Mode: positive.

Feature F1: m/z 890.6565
++++, over 50%: [264.2685 [C18H34N+] / 548.5389 [C36H70NO2+]]
+++, 20 to 50%: [236.2361 [C16H30N+] / 530.5310 [C36H68NO+] / 549.5426]
++, 5 to 20%: [195.0873 / 224.2340 / 237.2401 / 252.2669 [C17H34N+] / 265.2731 / 282.2792 [C18H36NO+] / 521.3774 / 531.5374 / 550.5555 [C36H72NO2+] / 689.5692 / 872.6400 [C48H90NO12+ (loss of H2O)] / 873.6529]
Annotation?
Likely formula C48H91NO13 ([M+H]+, ion C48H92NO13+). Estimated probability 0.97. Observed at 10.7 min.

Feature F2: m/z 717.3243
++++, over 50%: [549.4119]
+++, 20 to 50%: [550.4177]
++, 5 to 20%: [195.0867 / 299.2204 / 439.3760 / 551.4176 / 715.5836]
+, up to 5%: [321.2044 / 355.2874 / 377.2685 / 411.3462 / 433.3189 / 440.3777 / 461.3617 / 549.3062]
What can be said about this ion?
Unknown. Observed at 11.2 min.

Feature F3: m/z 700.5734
++++, over 50%: [264.2682 [C18H34N+]]
+++, 20 to 50%: [265.2725]
++, 5 to 20%: [252.2677 [C17H34N+] / 282.2796 [C18H36NO+] / 514.4586 / 520.5090 [C34H66NO2+] / 521.5108 / 682.5632 [C40H76NO7+ (loss of H2O)]]
+, up to 5%: [146.9802 / 184.0729 / 236.2382 / 253.2702 / 256.2649 / 266.2740 / 283.2839 / 490.4958 / 502.4974 [C34H64NO+] / 503.5026 / 504.5128 / 515.4622 / 638.4538 / 639.4507 / 683.5645 / 697.5248 / 698.5320]
What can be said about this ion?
hexosylceramide; HexCer 18:1;O2/16:0; C40H77NO8; [M+H]+. Double-bond positions are not determined. Observed at 10.4 min.

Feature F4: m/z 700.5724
++++, over 50%: [264.2681 [C18H34N+]]
+++, 20 to 50%: [514.4578]
++, 5 to 20%: [184.0718 / 252.2670 [C17H34N+] / 265.2700 / 282.2787 [C18H36NO+] / 502.4980 [C34H64NO+] / 515.4624 / 520.5099 [C34H66NO2+] / 521.5110 / 638.4554 / 639.4573 / 682.5588 [C40H76NO7+ (loss of H2O)] / 697.5208 / 698.5299]
+, up to 5%: [146.9817 / 158.9665 / 253.2738 / 256.2645 / 266.2781 / 283.2823 / 490.4978 / 493.3438 / 503.5019 / 504.5110 / 640.4515 / 683.5660]
What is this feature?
Lipid: HexCer 18:1;O2/16:0 (C40H77NO8, [M+H]+). Observed at 10.4 min.

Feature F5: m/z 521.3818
++++, over 50%: [521.3822 [C29H54NaO6+ (precursor)]]
+++, 20 to 50%: [383.3145]
++, 5 to 20%: [127.1113 [C8H15O+] / 299.2209 [C17H31O4+] / 321.1998 [C17H30NaO4+] / 327.2527 [C19H35O4+] / 349.2318 [C19H34NaO4+] / 355.2860 / 356.2815 / 384.3204 / 405.2968 [C23H42NaO4+]]
+, up to 5%: [99.0807 [C6H11O+] / 155.1416 [C10H19O+] / 183.1731 [C12H23O+] / 300.2204 / 328.2557 / 406.3002]
What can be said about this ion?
Likely formula C29H54O6 ([M+Na]+, ion C29H54NaO6+). Class: Glycerolipids. Estimated probability 1.00. Observed at 10.7 min.

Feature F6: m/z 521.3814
++++, over 50%: [521.3814 [C29H54NaO6+ (precursor)]]
++, 5 to 20%: [271.1935 / 299.2190 / 327.2498 / 383.3138 / 384.3216 / 411.3488 [C25H47O4+]]
+, up to 5%: [71.0863 [C5H11+] / 95.0831 / 97.1020 [C7H13+] / 99.0802 [C6H11O+] / 127.1095 / 155.1405 / 183.1742 [C12H23O+] / 243.1586 [C13H23O4+] / 272.1977 / 293.1690 [C15H26NaO4+] / 300.2325 / 321.2027 [C17H30NaO4+] / 349.2393 / 355.2828 / 377.2669 [C21H38NaO4+] / 405.2978 [C23H42NaO4+] / 406.3097 / 412.3462 / 433.3234]
Which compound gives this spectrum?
Likely formula C29H54O6 ([M+Na]+, ion C29H54NaO6+). Class: Glycerolipids. Estimated probability 0.94. Observed at 10.7 min.

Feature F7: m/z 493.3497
++++, over 50%: [493.3494 [C27H50NaO6+ (precursor)]]
+++, 20 to 50%: [243.1586 [C13H23O4+] / 383.3159 [C23H43O4+]]
++, 5 to 20%: [99.0797 [C6H11O+] / 211.2031 [C14H27O+] / 244.1613 / 265.1392 [C13H22NaO4+] / 355.2821 / 384.3159 / 405.3001 [C25H41O4+ (loss of C2H9NaO2)]]
+, up to 5%: [271.1920 / 377.2690]
What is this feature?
Ion formula probably C27H50NaO6+. Observed at 10.4 min.

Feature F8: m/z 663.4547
++++, over 50%: [495.2645 [C30H40O4P+] / 551.3284 [C34H48O4P+]]
+++, 20 to 50%: [439.2046 [C26H32O4P+] / 496.2682 / 552.3336 / 607.3917 [C38H56O4P+ (loss of C4H8)]]
++, 5 to 20%: [383.1395 [C22H24O4P+] / 440.2077 / 497.2732 / 603.4561 / 608.3955 / 661.5321 / 663.4584 [C42H64O4P+ (precursor)]]
+, up to 5%: [553.3369]
Best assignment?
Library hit: Tris(2,4-di-tert-butylphenyl)phosphate; C42H63O4P; [M+H]+; CC(C)(C)c1ccc(OP(=O)(Oc2ccc(C(C)(C)C)cc2C(C)(C)C)Oc2ccc(C(C)(C)C)cc2C(C)(C)C)c(C(C)(C)C)c1. (Organic acids and derivatives / Organic phosphoric acids and derivatives). Observed at 11.8 min.

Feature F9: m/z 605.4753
++++, over 50%: [605.4746 [C35H66NaO6+ (precursor)]]
++, 5 to 20%: [355.2843 [C21H39O4+] / 377.2654 [C21H38NaO4+] / 383.3168 [C23H43O4+] / 411.3463 / 433.3266 [C25H46NaO4+] / 439.3799 [C27H51O4+]]
+, up to 5%: [95.0827 / 109.1010 [C8H13+] / 127.1111 [C8H15O+] / 155.1425 [C10H19O+] / 327.2547 / 328.2545 / 349.2332 [C19H34NaO4+] / 356.2878 / 384.3180 / 405.2934 [C23H42NaO4+] / 406.3078 / 412.3479 / 434.3362 / 440.3776 / 461.3599 [C27H50NaO4+] / 467.4074 / 489.3927 [C29H54NaO4+] / 603.4548 / 603.4958]
Identity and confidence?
Ion formula probably C35H66NaO6+. Observed at 12.2 min.

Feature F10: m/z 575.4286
++++, over 50%: [575.4280 [C33H60NaO6+ (precursor)]]
++, 5 to 20%: [271.1892 / 293.1706 [C15H26NaO4+] / 437.3629 [C27H49O4+] / 459.3477 / 465.3930]
+, up to 5%: [99.0788 [C6H11O+] / 127.1100 [C8H15O+] / 135.1167 [C10H15+] / 265.2479 [C16H34NaO+] / 272.1944 / 294.1707 / 325.2413 / 327.2566 / 347.2218 / 383.3194 / 405.3003 [C25H41O4+] / 409.3305 / 431.3125 [C25H44NaO4+] / 438.3643 / 460.3437 / 466.3967 / 487.3756 / 488.3780 / 573.4977]
Annotation?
Likely formula C33H60O6 ([M+Na]+, ion C33H60NaO6+). Class: Glycerolipids. Estimated probability 0.99. Observed at 11.2 min.

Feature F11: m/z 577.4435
++++, over 50%: [577.4443 [C33H62NaO6+ (precursor)]]
++, 5 to 20%: [327.2544 [C19H35O4+] / 355.2833 / 377.2660 [C21H38NaO4+] / 383.3148 / 405.2956 [C23H42NaO4+] / 411.3514 / 433.3314 / 439.3777]
+, up to 5%: [95.0848 [C7H11+] / 109.1010 [C8H13+] / 127.1106 [C8H15O+] / 155.1416 [C10H19O+] / 183.1728 [C12H23O+] / 299.2182 / 321.2055 / 328.2557 / 349.2341 [C19H34NaO4+] / 356.2884 / 384.3161 / 412.3551 / 434.3310 / 440.3822 / 461.3602 [C27H50NaO4+] / 462.3622 / 575.4343]
Annotation?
Likely formula C33H62O6 ([M+Na]+, ion C33H62NaO6+). Class: Glycerolipids. Estimated probability 0.97. Observed at 11.6 min.

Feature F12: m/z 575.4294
++++, over 50%: [575.4299 [C33H60NaO6+ (precursor)]]
++, 5 to 20%: [127.1109 [C8H15O+] / 271.1902 [C15H27O4+] / 293.1713 / 409.3293 / 465.3947 [C29H53O4+] / 487.3755]
+, up to 5%: [97.1013 [C7H13+] / 99.0807 [C6H11O+] / 109.1015 [C8H13+] / 121.1003 [C9H13+] / 123.1184 / 135.1172 [C10H15+] / 155.1407 / 165.1639 [C12H21+] / 247.2394 / 265.2521 [C18H33O+] / 272.1942 / 273.1970 / 294.1718 / 299.2209 [C17H31O4+] / 321.2049 / 325.2344 / 327.2535 [C19H35O4+] / 353.2747 / 354.2705 / 381.3020 / 383.3166 [C23H43O4+] / 410.3357 / 431.3137 [C25H44NaO4+] / 432.3161 / 437.3578 / 438.3630 / 459.3462 [C27H48NaO4+] / 466.3978 / 488.3784]
Which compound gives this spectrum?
Likely formula C33H60O6 ([M+Na]+, ion C33H60NaO6+). Estimated probability 0.98. Observed at 11.3 min.

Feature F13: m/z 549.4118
++++, over 50%: [549.4116 [C31H58NaO6+ (precursor)]]
++, 5 to 20%: [127.1113 [C8H15O+] / 299.2248 / 327.2529 [C19H35O4+] / 349.2329 [C19H34NaO4+] / 355.2820 / 377.2662 [C21H38NaO4+] / 383.3153 [C23H43O4+] / 405.2961 [C23H42NaO4+] / 411.3467 [C25H47O4+] / 433.3305 [C25H46NaO4+]]
+, up to 5%: [99.0794 [C6H11O+] / 109.0989 / 155.1403 / 183.1738 [C12H23O+] / 328.2572 / 384.3267 / 412.3555]
Annotation?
Likely formula C31H58O6 ([M+Na]+, ion C31H58NaO6+). Class: Glycerolipids. Estimated probability 0.97. Observed at 11.1 min.

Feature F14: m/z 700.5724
++++, over 50%: [264.2680 [C18H34N+]]
+++, 20 to 50%: [265.2704]
++, 5 to 20%: [184.0742 / 252.2681 [C17H34N+] / 282.2782 [C18H36NO+] / 502.4963 [C34H64NO+] / 514.4594 / 515.4619 [C31H63O5+] / 520.5081 [C34H66NO2+] / 521.5146 / 638.4550 / 682.5593 [C40H76NO7+ (loss of H2O)] / 697.5319]
+, up to 5%: [86.0978 / 146.9797 / 253.2663 / 256.2598 / 266.2779 / 283.2850 / 490.4991 / 491.5066 / 493.3481 / 503.5012 / 504.5129 / 505.5188 / 516.4636 / 522.5049 / 639.4602 / 640.4566 / 683.5699 / 684.5777 / 698.5336]
What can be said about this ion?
[M+H]+ of HexCer 18:1;O2/16:0, C40H77NO8 (rule-based lipid annotation). Double-bond positions are not determined. Observed at 10.3 min.

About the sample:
Source given for the study: food metagenome
Acquired on: maXis
Study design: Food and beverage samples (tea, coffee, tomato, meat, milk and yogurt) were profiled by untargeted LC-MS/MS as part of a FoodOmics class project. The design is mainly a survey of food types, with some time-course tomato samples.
This injection: material: cow milk; method: C18 reversed-phase UHPLC, maXis Impact, positive mode; extract: ethanol
Dataset: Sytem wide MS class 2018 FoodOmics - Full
